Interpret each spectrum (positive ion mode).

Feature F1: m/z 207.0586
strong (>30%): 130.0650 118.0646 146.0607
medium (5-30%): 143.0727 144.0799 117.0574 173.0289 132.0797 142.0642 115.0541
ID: The ion is C10H11N2OS+. (p = 0.93). Eluted at 1.1 min.
Peaks:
  m/z 173.0289 C10H7NS+•
  m/z 146.0607 C9H8NO+ loss of CH3NS
  m/z 144.0799 C10H10N+ loss of HNOS
  m/z 143.0727 C10H9N+•
  m/z 142.0642 C10H8N+ loss of H3NOS
  m/z 132.0797 C9H10N+ loss of CHNOS
  m/z 130.0650 C9H8N+ loss of CH3NOS
  m/z 118.0646 C8H8N+ loss of C2H3NOS
  m/z 117.0574 C8H7N+•
  m/z 115.0541 C9H7+ loss of CH4N2OS

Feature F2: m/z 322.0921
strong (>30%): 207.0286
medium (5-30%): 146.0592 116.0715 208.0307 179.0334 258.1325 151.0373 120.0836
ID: C15H16NO7+; most likely C15H15NO7 as [M+H]+. No structure assigned. Class: Carboxylic acids and derivatives. (p = 0.95). Eluted at 0.7 min.
Peaks:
  m/z 207.0286 C10H7O5+ loss of C5H9NO2
  m/z 179.0334 C9H7O4+ loss of C6H9NO3
  m/z 146.0592 C9H8NO+ loss of C6H8O6
  m/z 116.0715 C5H10NO2+

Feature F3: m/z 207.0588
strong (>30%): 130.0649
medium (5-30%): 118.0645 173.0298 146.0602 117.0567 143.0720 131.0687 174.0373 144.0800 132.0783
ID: The ion is C10H11N2OS+. (p = 0.93). Eluted at 1.1 min.
Peaks:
  m/z 173.0298 C10H7NS+•
  m/z 146.0602 C9H8NO+ loss of CH3NS
  m/z 144.0800 C10H10N+ loss of HNOS
  m/z 130.0649 C9H8N+ loss of CH3NOS
  m/z 118.0645 C8H8N+ loss of C2H3NOS
  m/z 117.0567 C8H7N+•

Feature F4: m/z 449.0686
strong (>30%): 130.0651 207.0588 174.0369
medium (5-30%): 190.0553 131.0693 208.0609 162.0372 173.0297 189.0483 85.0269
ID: Level 2: Indolylmethyl glucosinolate | C16H20N2O9S2 | [M+H]+ | O=S(=O)(O)ON=C(Cc1c[nH]c2ccccc12)SC1OC(CO)C(O)C(O)C1O. Eluted at 1.1 min.
Peaks:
  m/z 207.0588 C10H11N2OS+
  m/z 190.0553 C10H10N2S+•
  m/z 189.0483 C10H9N2S+
  m/z 174.0369 C10H8NS+
  m/z 173.0297 C3H9O8+
  m/z 162.0372 C9H8NS+
  m/z 130.0651 C9H8N+ indolylmethyl (quinolinium)

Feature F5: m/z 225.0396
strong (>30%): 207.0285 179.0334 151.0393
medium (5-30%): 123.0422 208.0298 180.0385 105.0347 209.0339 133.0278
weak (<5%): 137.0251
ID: C10H9O6+; most likely C10H8O6 as [M+H]+. No structure assigned. (p = 0.98). Eluted at 0.8 min.
Peaks:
  m/z 207.0285 C10H7O5+ loss of H2O
  m/z 179.0334 C9H7O4+ loss of CH2O2
  m/z 151.0393 C8H7O3+ loss of C2H2O3
  m/z 133.0278 C8H5O2+ loss of C2H4O4
  m/z 105.0347 C7H5O+ loss of C3H4O5

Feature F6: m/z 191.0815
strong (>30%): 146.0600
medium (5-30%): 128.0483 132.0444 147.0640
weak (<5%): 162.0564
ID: C10H11N2O2+; most likely C10H10N2O2 as [M+H]+. No structure assigned. (p = 0.86). Eluted at 1.4 min.
Peaks:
  m/z 146.0600 C9H8NO+ loss of CH3NO
  m/z 132.0444 C8H6NO+ loss of C2H5NO
  m/z 128.0483 C9H6N+ loss of CH5NO2

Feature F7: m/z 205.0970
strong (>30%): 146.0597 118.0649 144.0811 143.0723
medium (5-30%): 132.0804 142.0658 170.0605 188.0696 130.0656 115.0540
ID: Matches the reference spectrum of Tryptophan. Formula C11H12N2O2, ion [M+H]+, structure NC(Cc1c[nH]c2ccccc12)C(=O)O. Eluted at 1.0 min.
Peaks:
  m/z 188.0696 C11H10NO2+ loss of NH3
  m/z 170.0605 C11H8NO+ loss of H2O + NH3
  m/z 146.0597 C9H8NO+ loss of C2H5NO
  m/z 144.0811 C10H10N+ loss of CH3NO2
  m/z 143.0723 C10H9N+•
  m/z 142.0658 C10H8N+ loss of CH5NO2
  m/z 132.0804 C9H10N+ from *Cc1c[nH]c2ccccc12
  m/z 130.0656 C9H8N+ indolylmethyl (quinolinium)
  m/z 118.0649 C8H8N+ from *c1c[nH]c2ccccc12
  m/z 115.0540 C9H7+ loss of C2H6N2O2

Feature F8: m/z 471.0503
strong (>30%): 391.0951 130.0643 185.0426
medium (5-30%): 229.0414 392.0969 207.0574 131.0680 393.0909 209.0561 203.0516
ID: Tentative: Indolylmethyl glucosinolate (C16H20N2O9S2, [M+Na]+), O=S(=O)(O)ON=C(Cc1c[nH]c2ccccc12)SC1OC(CO)C(O)C(O)C1O, or a close isomer. (Organooxygen compounds). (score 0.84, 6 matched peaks). Eluted at 1.2 min.
Peaks:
  m/z 391.0951 C16H20N2NaO6S+ loss of SO3
  m/z 130.0643 C9H8N+

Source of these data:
Source given for the study: food metagenome
MS platform: maXis
Method: C18 RP-UHPLC, maXis Impact QTOF, positive mode
Treatment: raw
Extract: ethanol
Material: brussel sprout
Study: Qiime2 Metabolomics Plugin - Tutorial - Categorical Data
